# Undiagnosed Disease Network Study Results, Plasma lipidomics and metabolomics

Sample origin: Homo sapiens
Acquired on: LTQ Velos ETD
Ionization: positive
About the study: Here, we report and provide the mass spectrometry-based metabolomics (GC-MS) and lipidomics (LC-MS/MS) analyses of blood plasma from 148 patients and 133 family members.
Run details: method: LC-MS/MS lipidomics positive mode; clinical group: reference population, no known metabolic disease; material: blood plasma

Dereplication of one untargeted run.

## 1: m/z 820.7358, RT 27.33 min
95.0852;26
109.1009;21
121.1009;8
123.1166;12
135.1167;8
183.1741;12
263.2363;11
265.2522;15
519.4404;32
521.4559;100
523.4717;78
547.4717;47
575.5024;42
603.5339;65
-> Level 3: TG 48:2 | C51H94O6 | [M+NH4]+.
Annotated peaks: 95.0852 C7H11+ | 109.1009 C8H13+ | 121.1009 C9H13+ | 123.1166 C9H15+ | 135.1167 C10H15+ | 183.1741 C12H23O+ | 263.2363 C18H31O+ | 265.2522 C18H33O+ | 519.4404 C33H59O4+ | 521.4559 C33H61O4+ | 523.4717 C33H63O4+ | 547.4717 C35H63O4+ | 575.5024 C37H67O4+ | 603.5339 C39H71O4+

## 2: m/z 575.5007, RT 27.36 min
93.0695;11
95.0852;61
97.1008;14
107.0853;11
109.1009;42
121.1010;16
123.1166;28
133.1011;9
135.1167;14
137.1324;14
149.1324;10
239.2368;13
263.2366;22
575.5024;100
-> The ion is C37H67O4+. Likely class: Glycerolipids.
Annotated peaks: 93.0695 C7H9+ | 95.0852 C7H11+ | 97.1008 C7H13+ | 107.0853 C8H11+ | 109.1009 C8H13+ | 121.1010 C9H13+ | 123.1166 C9H15+ | 133.1011 C10H13+ | 135.1167 C10H15+ | 137.1324 C10H17+ | 149.1324 C11H17+ | 239.2368 C16H31O+ | 263.2366 C18H31O+ | 575.5024 C37H67O4+ (precursor)

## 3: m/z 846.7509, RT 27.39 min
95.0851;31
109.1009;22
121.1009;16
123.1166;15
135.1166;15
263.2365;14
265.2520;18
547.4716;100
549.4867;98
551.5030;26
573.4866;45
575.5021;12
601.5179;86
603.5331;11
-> [M+NH4]+ of TG 50:3, C53H96O6 (rule-based lipid annotation). Sum composition; the individual chains are not resolved.
Annotated peaks: 95.0851 C7H11+ | 109.1009 C8H13+ | 121.1009 C9H13+ | 123.1166 C9H15+ | 135.1166 C10H15+ | 263.2365 C18H31O+ | 265.2520 C18H33O+ | 547.4716 C35H63O4+ | 549.4867 C35H65O4+ | 551.5030 C35H67O4+ | 573.4866 C37H65O4+ | 575.5021 C37H67O4+ | 601.5179 C39H69O4+ | 603.5331 C39H71O4+

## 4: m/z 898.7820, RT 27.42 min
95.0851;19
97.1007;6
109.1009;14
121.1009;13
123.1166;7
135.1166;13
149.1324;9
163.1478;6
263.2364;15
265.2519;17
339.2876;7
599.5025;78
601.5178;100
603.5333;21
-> Lipid: TG 54:5 (C57H100O6, [M+NH4]+).
Annotated peaks: 95.0851 C7H11+ | 97.1007 C7H13+ | 109.1009 C8H13+ | 121.1009 C9H13+ | 123.1166 C9H15+ | 135.1166 C10H15+ | 149.1324 C11H17+ | 163.1478 C12H19+ | 263.2364 C18H31O+ | 265.2519 C18H33O+ | 339.2876 C21H39O3+ | 599.5025 C39H67O4+ | 601.5178 C39H69O4+ | 603.5333 C39H71O4+

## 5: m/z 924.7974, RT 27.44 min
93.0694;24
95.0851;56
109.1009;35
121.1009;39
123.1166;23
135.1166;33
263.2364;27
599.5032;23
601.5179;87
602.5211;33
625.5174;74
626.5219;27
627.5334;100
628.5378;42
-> Lipid: TG 56:6 (C59H102O6, [M+NH4]+).
Annotated peaks: 93.0694 C7H9+ | 95.0851 C7H11+ | 109.1009 C8H13+ | 121.1009 C9H13+ | 123.1166 C9H15+ | 135.1166 C10H15+ | 263.2364 C18H31O+ | 599.5032 C39H67O4+ | 601.5179 C39H69O4+ | 625.5174 C41H69O4+ | 627.5334 C41H71O4+

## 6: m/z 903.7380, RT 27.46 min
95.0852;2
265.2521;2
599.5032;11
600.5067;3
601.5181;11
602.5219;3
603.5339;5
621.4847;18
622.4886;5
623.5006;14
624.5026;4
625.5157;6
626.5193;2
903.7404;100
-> Likely formula C57H100O6 ([M+Na]+, ion C57H100NaO6+). Likely class: Glycerolipids.
Annotated peaks: 95.0852 C7H11+ | 265.2521 C18H33O+ | 599.5032 C39H67O4+ | 601.5181 C39H69O4+ | 603.5339 C39H71O4+ | 903.7404 C57H100NaO6+ (precursor)

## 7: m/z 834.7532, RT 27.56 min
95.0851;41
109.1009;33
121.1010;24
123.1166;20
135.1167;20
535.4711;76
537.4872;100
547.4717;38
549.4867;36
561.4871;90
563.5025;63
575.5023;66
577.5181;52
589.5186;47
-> Lipid: TG 49:2 (C52H96O6, [M+NH4]+).
Annotated peaks: 95.0851 C7H11+ | 109.1009 C8H13+ | 121.1010 C9H13+ | 123.1166 C9H15+ | 135.1167 C10H15+ | 535.4711 C34H63O4+ | 537.4872 C34H65O4+ | 547.4717 C35H63O4+ | 549.4867 C35H65O4+ | 561.4871 C36H65O4+ | 563.5025 C36H67O4+ | 575.5023 C37H67O4+ | 577.5181 C37H69O4+ | 589.5186 C38H69O4+

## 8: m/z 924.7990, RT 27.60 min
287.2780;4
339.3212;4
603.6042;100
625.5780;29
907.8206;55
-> The ion is C59H106NO6+. Likely class: Glycerolipids.
Annotated peaks: 603.6042 C41H79O2+ | 625.5780 C42H75NO2+•

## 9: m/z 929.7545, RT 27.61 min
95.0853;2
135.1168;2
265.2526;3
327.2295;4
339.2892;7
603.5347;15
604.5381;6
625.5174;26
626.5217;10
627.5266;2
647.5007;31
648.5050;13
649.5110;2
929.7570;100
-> Likely formula C59H102O6 ([M+Na]+, ion C59H102NaO6+). Likely class: Glycerolipids.
Annotated peaks: 95.0853 C7H11+ | 135.1168 C10H15+ | 265.2526 C18H33O+ | 327.2295 C20H32NaO2+ | 339.2892 C21H39O3+ | 603.5347 C39H71O4+ | 929.7570 C59H102NaO6+ (precursor)

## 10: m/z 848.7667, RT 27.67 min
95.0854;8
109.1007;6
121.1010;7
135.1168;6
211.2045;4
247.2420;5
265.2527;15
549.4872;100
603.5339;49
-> triacylglycerol; TG 50:2; C53H98O6; [M+NH4]+.
Annotated peaks: 95.0854 C7H11+ | 109.1007 C8H13+ | 121.1010 C9H13+ | 135.1168 C10H15+ | 211.2045 C14H27O+ | 247.2420 C18H31+ | 265.2527 C18H33O+ | 549.4872 C35H65O4+ | 603.5339 C39H71O4+

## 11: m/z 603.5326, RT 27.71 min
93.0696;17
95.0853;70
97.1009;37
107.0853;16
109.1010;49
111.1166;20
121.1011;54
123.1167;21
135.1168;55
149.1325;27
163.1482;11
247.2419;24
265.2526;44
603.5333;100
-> The ion is C39H71O4+. Likely class: Glycerolipids.
Annotated peaks: 93.0696 C7H9+ | 95.0853 C7H11+ | 97.1009 C7H13+ | 107.0853 C8H11+ | 109.1010 C8H13+ | 111.1166 C8H15+ | 121.1011 C9H13+ | 123.1167 C9H15+ | 135.1168 C10H15+ | 149.1325 C11H17+ | 163.1482 C12H19+ | 247.2419 C18H31+ | 265.2526 C18H33O+ | 603.5333 C39H71O4+ (precursor)

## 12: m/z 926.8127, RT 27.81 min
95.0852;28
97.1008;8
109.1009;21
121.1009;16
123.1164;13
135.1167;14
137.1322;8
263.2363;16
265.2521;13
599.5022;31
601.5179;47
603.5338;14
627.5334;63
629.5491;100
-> [M+NH4]+ of TG 56:5, C59H104O6 (rule-based lipid annotation).
Annotated peaks: 95.0852 C7H11+ | 97.1008 C7H13+ | 109.1009 C8H13+ | 121.1009 C9H13+ | 123.1164 C9H15+ | 135.1167 C10H15+ | 137.1322 C10H17+ | 263.2363 C18H31O+ | 265.2521 C18H33O+ | 599.5022 C39H67O4+ | 601.5179 C39H69O4+ | 603.5338 C39H71O4+ | 627.5334 C41H71O4+ | 629.5491 C41H73O4+

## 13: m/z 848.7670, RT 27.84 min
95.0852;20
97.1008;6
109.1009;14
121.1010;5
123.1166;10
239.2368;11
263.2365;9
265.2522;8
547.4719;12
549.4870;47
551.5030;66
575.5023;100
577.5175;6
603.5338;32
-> [M+NH4]+ of TG 50:2, C53H98O6 (rule-based lipid annotation).
Annotated peaks: 95.0852 C7H11+ | 97.1008 C7H13+ | 109.1009 C8H13+ | 121.1010 C9H13+ | 123.1166 C9H15+ | 239.2368 C16H31O+ | 263.2365 C18H31O+ | 265.2522 C18H33O+ | 547.4719 C35H63O4+ | 549.4870 C35H65O4+ | 551.5030 C35H67O4+ | 575.5023 C37H67O4+ | 577.5175 C37H69O4+ | 603.5338 C39H71O4+

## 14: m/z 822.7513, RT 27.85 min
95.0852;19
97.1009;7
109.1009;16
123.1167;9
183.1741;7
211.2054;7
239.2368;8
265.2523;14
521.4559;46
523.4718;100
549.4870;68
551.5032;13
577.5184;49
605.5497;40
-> [M+NH4]+ of TG 48:1, C51H96O6 (rule-based lipid annotation).
Annotated peaks: 95.0852 C7H11+ | 97.1009 C7H13+ | 109.1009 C8H13+ | 123.1167 C9H15+ | 183.1741 C12H23O+ | 211.2054 C14H27O+ | 239.2368 C16H31O+ | 265.2523 C18H33O+ | 521.4559 C33H61O4+ | 523.4718 C33H63O4+ | 549.4870 C35H65O4+ | 551.5032 C35H67O4+ | 577.5184 C37H69O4+ | 605.5497 C39H73O4+

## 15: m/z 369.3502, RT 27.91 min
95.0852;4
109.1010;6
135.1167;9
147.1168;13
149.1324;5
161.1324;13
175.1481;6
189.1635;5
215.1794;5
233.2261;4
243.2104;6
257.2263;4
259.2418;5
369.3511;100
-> The ion is C27H45+. Likely class: Steroids and steroid derivatives.
Annotated peaks: 95.0852 C7H11+ | 109.1010 C8H13+ | 135.1167 C10H15+ | 147.1168 C11H15+ | 149.1324 C11H17+ | 161.1324 C12H17+ | 175.1481 C13H19+ (C14H26 lost) | 189.1635 C14H21+ (C13H24 lost) | 215.1794 C16H23+ (C11H22 lost) | 233.2261 C17H29+ (C10H16 lost) | 243.2104 C18H27+ (C9H18 lost) | 257.2263 C19H29+ (C8H16 lost) | 259.2418 C19H31+ (C8H14 lost) | 369.3511 C27H45+ (precursor)

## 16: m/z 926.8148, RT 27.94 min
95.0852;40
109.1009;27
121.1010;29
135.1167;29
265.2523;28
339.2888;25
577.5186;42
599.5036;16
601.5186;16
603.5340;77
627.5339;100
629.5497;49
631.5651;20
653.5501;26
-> [M+NH4]+ of TG 56:5, C59H104O6 (rule-based lipid annotation).
Annotated peaks: 95.0852 C7H11+ | 109.1009 C8H13+ | 121.1010 C9H13+ | 135.1167 C10H15+ | 265.2523 C18H33O+ | 339.2888 C21H39O3+ | 577.5186 C37H69O4+ | 599.5036 C39H67O4+ | 601.5186 C39H69O4+ | 603.5340 C39H71O4+ | 627.5339 C41H71O4+ | 629.5497 C41H73O4+ | 631.5651 C41H75O4+ | 653.5501 C43H73O4+

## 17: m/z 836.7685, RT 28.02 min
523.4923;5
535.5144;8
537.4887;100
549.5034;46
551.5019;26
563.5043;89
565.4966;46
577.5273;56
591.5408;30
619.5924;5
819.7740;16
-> [M+NH4]+ of TG 49:1, C52H98O6 (rule-based lipid annotation).
Annotated peaks: 537.4887 C34H65O4+ | 551.5019 C35H67O4+ | 563.5043 C36H67O4+

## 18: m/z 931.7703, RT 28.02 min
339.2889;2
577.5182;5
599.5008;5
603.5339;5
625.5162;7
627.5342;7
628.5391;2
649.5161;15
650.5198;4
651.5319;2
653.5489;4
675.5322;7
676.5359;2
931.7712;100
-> Likely formula C59H104O6 ([M+Na]+, ion C59H104NaO6+). Likely class: Glycerolipids.
Annotated peaks: 339.2889 C21H39O3+ | 577.5182 C37H69O4+ | 603.5339 C39H71O4+ | 627.5342 C41H71O4+ | 675.5322 C43H72NaO4+ | 931.7712 C59H104NaO6+ (precursor)

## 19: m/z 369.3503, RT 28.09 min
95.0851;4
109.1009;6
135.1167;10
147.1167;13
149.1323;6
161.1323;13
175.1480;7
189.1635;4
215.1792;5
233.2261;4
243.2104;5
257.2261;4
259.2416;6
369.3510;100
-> The ion is C27H45+. Likely class: Steroids and steroid derivatives.
Annotated peaks: 95.0851 C7H11+ | 109.1009 C8H13+ | 135.1167 C10H15+ | 147.1167 C11H15+ | 149.1323 C11H17+ | 161.1323 C12H17+ | 175.1480 C13H19+ (C14H26 lost) | 189.1635 C14H21+ (C13H24 lost) | 215.1792 C16H23+ (C11H22 lost) | 233.2261 C17H29+ (C10H16 lost) | 243.2104 C18H27+ (C9H18 lost) | 257.2261 C19H29+ (C8H16 lost) | 259.2416 C19H31+ (C8H14 lost) | 369.3510 C27H45+ (precursor)

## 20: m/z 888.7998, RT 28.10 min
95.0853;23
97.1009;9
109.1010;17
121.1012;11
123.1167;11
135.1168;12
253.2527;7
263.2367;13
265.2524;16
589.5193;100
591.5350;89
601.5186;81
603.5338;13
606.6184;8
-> triacylglycerol; TG 53:3; C56H102O6; [M+NH4]+.
Annotated peaks: 95.0853 C7H11+ | 97.1009 C7H13+ | 109.1010 C8H13+ | 121.1012 C9H13+ | 123.1167 C9H15+ | 135.1168 C10H15+ | 253.2527 C17H33O+ | 263.2367 C18H31O+ | 265.2524 C18H33O+ | 589.5193 C38H69O4+ | 591.5350 C38H71O4+ | 601.5186 C39H69O4+ | 603.5338 C39H71O4+ | 606.6184 C40H80NO2+

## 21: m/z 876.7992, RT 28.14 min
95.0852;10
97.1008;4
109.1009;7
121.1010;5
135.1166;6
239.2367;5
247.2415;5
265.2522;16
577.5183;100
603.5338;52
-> [M+NH4]+ of TG 52:2, C55H102O6 (rule-based lipid annotation).
Annotated peaks: 95.0852 C7H11+ | 97.1008 C7H13+ | 109.1009 C8H13+ | 121.1010 C9H13+ | 135.1166 C10H15+ | 239.2367 C16H31O+ | 247.2415 C18H31+ | 265.2522 C18H33O+ | 577.5183 C37H69O4+ | 603.5338 C39H71O4+

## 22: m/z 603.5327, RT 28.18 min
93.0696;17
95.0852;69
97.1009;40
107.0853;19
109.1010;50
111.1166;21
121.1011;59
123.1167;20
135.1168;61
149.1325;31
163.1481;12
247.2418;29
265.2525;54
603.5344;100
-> The ion is C39H71O4+. Likely class: Glycerolipids.
Annotated peaks: 93.0696 C7H9+ | 95.0852 C7H11+ | 97.1009 C7H13+ | 107.0853 C8H11+ | 109.1010 C8H13+ | 111.1166 C8H15+ | 121.1011 C9H13+ | 123.1167 C9H15+ | 135.1168 C10H15+ | 149.1325 C11H17+ | 163.1481 C12H19+ | 247.2418 C18H31+ | 265.2525 C18H33O+ | 603.5344 C39H71O4+ (precursor)

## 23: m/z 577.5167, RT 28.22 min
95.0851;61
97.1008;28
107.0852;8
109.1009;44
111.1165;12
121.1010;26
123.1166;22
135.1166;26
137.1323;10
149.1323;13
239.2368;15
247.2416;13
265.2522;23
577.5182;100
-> The ion is C37H69O4+. Likely class: Glycerolipids.
Annotated peaks: 95.0851 C7H11+ | 97.1008 C7H13+ | 107.0852 C8H11+ | 109.1009 C8H13+ | 111.1165 C8H15+ | 121.1010 C9H13+ | 123.1166 C9H15+ | 135.1166 C10H15+ | 137.1323 C10H17+ | 149.1323 C11H17+ | 239.2368 C16H31O+ | 247.2416 C18H31+ | 265.2522 C18H33O+ | 577.5182 C37H69O4+ (precursor)

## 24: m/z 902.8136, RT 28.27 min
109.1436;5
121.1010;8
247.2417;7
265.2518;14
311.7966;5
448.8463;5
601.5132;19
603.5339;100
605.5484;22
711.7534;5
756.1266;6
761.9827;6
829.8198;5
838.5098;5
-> [M+NH4]+ of TG 54:3, C57H104O6 (rule-based lipid annotation).
Annotated peaks: 121.1010 C9H13+ | 247.2417 C18H31+ | 265.2518 C18H33O+ | 603.5339 C39H71O4+ | 605.5484 C39H73O4+

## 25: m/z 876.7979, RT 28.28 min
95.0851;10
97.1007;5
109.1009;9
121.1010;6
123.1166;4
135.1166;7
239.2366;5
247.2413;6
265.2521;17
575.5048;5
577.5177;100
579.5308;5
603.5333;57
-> [M+NH4]+ of TG 52:2, C55H102O6 (rule-based lipid annotation).
Annotated peaks: 95.0851 C7H11+ | 97.1007 C7H13+ | 109.1009 C8H13+ | 121.1010 C9H13+ | 123.1166 C9H15+ | 135.1166 C10H15+ | 239.2366 C16H31O+ | 247.2413 C18H31+ | 265.2521 C18H33O+ | 577.5177 C37H69O4+ | 603.5333 C39H71O4+

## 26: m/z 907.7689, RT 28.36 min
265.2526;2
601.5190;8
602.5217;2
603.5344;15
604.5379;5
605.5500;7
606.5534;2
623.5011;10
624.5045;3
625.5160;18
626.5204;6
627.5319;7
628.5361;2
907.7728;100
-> Likely formula C57H104O6 ([M+Na]+, ion C57H104NaO6+). Likely class: Glycerolipids.
Annotated peaks: 265.2526 C18H33O+ | 601.5190 C39H69O4+ | 603.5344 C39H71O4+ | 605.5500 C39H73O4+ | 623.5011 C39H68NaO4+ | 907.7728 C57H104NaO6+ (precursor)

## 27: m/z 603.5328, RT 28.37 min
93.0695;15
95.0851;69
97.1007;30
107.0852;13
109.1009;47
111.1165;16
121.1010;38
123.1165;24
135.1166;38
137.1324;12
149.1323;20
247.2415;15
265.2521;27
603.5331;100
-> The ion is C39H71O4+. Likely class: Glycerolipids.
Annotated peaks: 93.0695 C7H9+ | 95.0851 C7H11+ | 97.1007 C7H13+ | 107.0852 C8H11+ | 109.1009 C8H13+ | 111.1165 C8H15+ | 121.1010 C9H13+ | 123.1165 C9H15+ | 135.1166 C10H15+ | 137.1324 C10H17+ | 149.1323 C11H17+ | 247.2415 C18H31+ | 265.2521 C18H33O+ | 603.5331 C39H71O4+ (precursor)

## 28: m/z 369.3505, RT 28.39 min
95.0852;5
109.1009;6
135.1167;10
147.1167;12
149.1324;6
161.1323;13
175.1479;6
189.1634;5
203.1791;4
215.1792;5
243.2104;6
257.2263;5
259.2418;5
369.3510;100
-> The ion is C27H45+. Likely class: Steroids and steroid derivatives.
Annotated peaks: 95.0852 C7H11+ | 109.1009 C8H13+ | 135.1167 C10H15+ | 147.1167 C11H15+ | 149.1324 C11H17+ | 161.1323 C12H17+ | 175.1479 C13H19+ (C14H26 lost) | 189.1634 C14H21+ (C13H24 lost) | 203.1791 C15H23+ (C12H22 lost) | 215.1792 C16H23+ (C11H22 lost) | 243.2104 C18H27+ (C9H18 lost) | 257.2263 C19H29+ (C8H16 lost) | 259.2418 C19H31+ (C8H14 lost) | 369.3510 C27H45+ (precursor)

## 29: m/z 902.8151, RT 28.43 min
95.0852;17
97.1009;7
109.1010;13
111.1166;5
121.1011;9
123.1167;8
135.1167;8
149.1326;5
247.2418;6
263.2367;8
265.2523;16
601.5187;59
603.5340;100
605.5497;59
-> [M+NH4]+ of TG 54:3, C57H104O6 (rule-based lipid annotation).
Annotated peaks: 95.0852 C7H11+ | 97.1009 C7H13+ | 109.1010 C8H13+ | 111.1166 C8H15+ | 121.1011 C9H13+ | 123.1167 C9H15+ | 135.1167 C10H15+ | 149.1326 C11H17+ | 247.2418 C18H31+ | 263.2367 C18H31O+ | 265.2523 C18H33O+ | 601.5187 C39H69O4+ | 603.5340 C39H71O4+ | 605.5497 C39H73O4+

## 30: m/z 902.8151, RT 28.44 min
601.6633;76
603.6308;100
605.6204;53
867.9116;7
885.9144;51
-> The ion is C57H108NO6+.
Annotated peaks: 601.6633 C43H85+ | 605.6204 C41H81O2+

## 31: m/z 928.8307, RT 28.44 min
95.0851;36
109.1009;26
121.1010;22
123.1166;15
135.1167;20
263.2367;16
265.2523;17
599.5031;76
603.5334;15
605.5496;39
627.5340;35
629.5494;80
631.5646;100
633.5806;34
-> [M+NH4]+ of TG 56:4, C59H106O6 (rule-based lipid annotation).
Annotated peaks: 95.0851 C7H11+ | 109.1009 C8H13+ | 121.1010 C9H13+ | 123.1166 C9H15+ | 135.1167 C10H15+ | 263.2367 C18H31O+ | 265.2523 C18H33O+ | 599.5031 C39H67O4+ | 603.5334 C39H71O4+ | 605.5496 C39H73O4+ | 627.5340 C41H71O4+ | 629.5494 C41H73O4+ | 631.5646 C41H75O4+ | 633.5806 C41H77O4+

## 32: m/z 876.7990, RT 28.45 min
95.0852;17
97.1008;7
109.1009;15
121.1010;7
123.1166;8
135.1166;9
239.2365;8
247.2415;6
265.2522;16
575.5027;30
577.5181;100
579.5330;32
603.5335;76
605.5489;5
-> [M+NH4]+ of TG 52:2, C55H102O6 (rule-based lipid annotation).
Annotated peaks: 95.0852 C7H11+ | 97.1008 C7H13+ | 109.1009 C8H13+ | 121.1010 C9H13+ | 123.1166 C9H15+ | 135.1166 C10H15+ | 239.2365 C16H31O+ | 247.2415 C18H31+ | 265.2522 C18H33O+ | 575.5027 C37H67O4+ | 577.5181 C37H69O4+ | 579.5330 C37H71O4+ | 603.5335 C39H71O4+ | 605.5489 C39H73O4+

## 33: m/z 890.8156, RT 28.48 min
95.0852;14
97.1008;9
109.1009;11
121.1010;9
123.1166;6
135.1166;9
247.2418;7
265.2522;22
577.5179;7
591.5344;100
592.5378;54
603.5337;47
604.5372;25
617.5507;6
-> triacylglycerol; TG 53:2; C56H104O6; [M+NH4]+.
Annotated peaks: 95.0852 C7H11+ | 97.1008 C7H13+ | 109.1009 C8H13+ | 121.1010 C9H13+ | 123.1166 C9H15+ | 135.1166 C10H15+ | 247.2418 C18H31+ | 265.2522 C18H33O+ | 577.5179 C37H69O4+ | 591.5344 C38H71O4+ | 603.5337 C39H71O4+ | 617.5507 C40H73O4+
